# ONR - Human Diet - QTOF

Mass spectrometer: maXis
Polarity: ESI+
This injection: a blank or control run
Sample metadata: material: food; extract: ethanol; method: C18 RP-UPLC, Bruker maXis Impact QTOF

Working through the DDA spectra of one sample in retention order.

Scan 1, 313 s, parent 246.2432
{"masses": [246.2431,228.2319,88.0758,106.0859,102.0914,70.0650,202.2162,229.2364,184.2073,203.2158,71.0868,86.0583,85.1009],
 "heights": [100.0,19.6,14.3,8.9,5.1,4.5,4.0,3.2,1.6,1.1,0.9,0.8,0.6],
 "ion": ["C14H32NO2+ precursor","C14H30NO+ (H2O lost)","","","","","C12H28NO+ (C2H4O lost)","","","","","",""]}
-> Composition C14H32NO2+; not identified further.

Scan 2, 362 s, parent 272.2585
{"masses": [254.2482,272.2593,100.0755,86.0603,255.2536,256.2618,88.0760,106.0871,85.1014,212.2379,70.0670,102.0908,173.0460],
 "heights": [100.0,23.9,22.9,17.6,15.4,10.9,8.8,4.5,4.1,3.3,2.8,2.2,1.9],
 "ion": ["C16H32NO+ (H2O lost)","C16H34NO2+ precursor","C5H10NO+ (C11H24O lost)","C4H8NO+ (C12H26O lost)","","","C4H10NO+ (C12H24O lost)","C4H12NO2+ (C12H22 lost)","C6H13+ (C10H21NO2 lost)","","","",""]}
-> Likely formula C16H33NO2 ([M+H]+, ion C16H34NO2+).
Chance of each structure for C16H33NO2 [M+H]+: CCCCCCCCCCCCN1CCOC(O)C1 (in silico) 0.11; not listed 0.89

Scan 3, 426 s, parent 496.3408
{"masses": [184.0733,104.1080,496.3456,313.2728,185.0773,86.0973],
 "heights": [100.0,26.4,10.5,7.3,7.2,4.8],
 "ion": ["C5H15NO4P+","C5H14NO+","C24H51NO7P+ precursor","C19H37O3+ (C5H14NO4P lost)","","C5H12N+"]}
-> Level 3: LPC 16:0 | C24H50NO7P | [M+H]+.

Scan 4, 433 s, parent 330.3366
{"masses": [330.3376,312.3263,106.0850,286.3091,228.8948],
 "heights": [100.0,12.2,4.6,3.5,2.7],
 "ion": ["C20H44NO2+ precursor","C20H42NO+ (H2O lost)","","",""]}
-> Composition C20H44NO2+; not identified further.
Chance of each structure for C20H40O2 [M+NH4]+: eicosanoate, CCCCCCCCCCCCCCCCCCCC(=O)O 0.13; not listed 0.87

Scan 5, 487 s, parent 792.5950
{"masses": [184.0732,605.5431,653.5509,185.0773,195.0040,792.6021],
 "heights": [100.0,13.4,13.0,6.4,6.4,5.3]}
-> No annotation.

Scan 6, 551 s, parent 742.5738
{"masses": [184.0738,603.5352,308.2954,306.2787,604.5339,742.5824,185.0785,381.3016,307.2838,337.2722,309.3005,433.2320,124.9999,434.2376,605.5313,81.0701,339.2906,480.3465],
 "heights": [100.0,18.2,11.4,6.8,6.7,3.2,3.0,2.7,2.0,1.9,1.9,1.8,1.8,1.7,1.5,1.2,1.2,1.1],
 "ion": ["C5H15NO4P+","C39H71O4+ (C3H10NO3P lost)","C20H38NO+","C20H36NO+","","C42H81NO7P+ precursor","","","","","","","","","","","",""]}
-> Level 3: PC O-34:3 | C42H80NO7P | [M+H]+. Sum composition; the individual chains are not resolved.

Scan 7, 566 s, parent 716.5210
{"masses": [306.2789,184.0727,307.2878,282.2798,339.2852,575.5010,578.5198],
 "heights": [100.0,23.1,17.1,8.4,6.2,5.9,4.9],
 "ion": ["C20H36NO+","C5H15NO4P+","","C18H36NO+","","",""]}
-> Composition C39H75NO8P+; not identified further. Likely class: Glycerophospholipids.

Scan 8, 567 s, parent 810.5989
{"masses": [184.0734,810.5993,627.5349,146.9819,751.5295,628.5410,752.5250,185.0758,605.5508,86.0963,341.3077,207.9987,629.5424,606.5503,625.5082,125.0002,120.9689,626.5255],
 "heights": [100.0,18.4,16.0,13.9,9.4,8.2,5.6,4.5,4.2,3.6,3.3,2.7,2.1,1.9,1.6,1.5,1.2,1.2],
 "ion": ["","C44H86NNaO8P+ precursor","","C2H5NaO4P+","","","","","","","","","","","","","",""]}
-> Composition C44H86NNaO8P+; not identified further. Likely class: Glycerophospholipids.
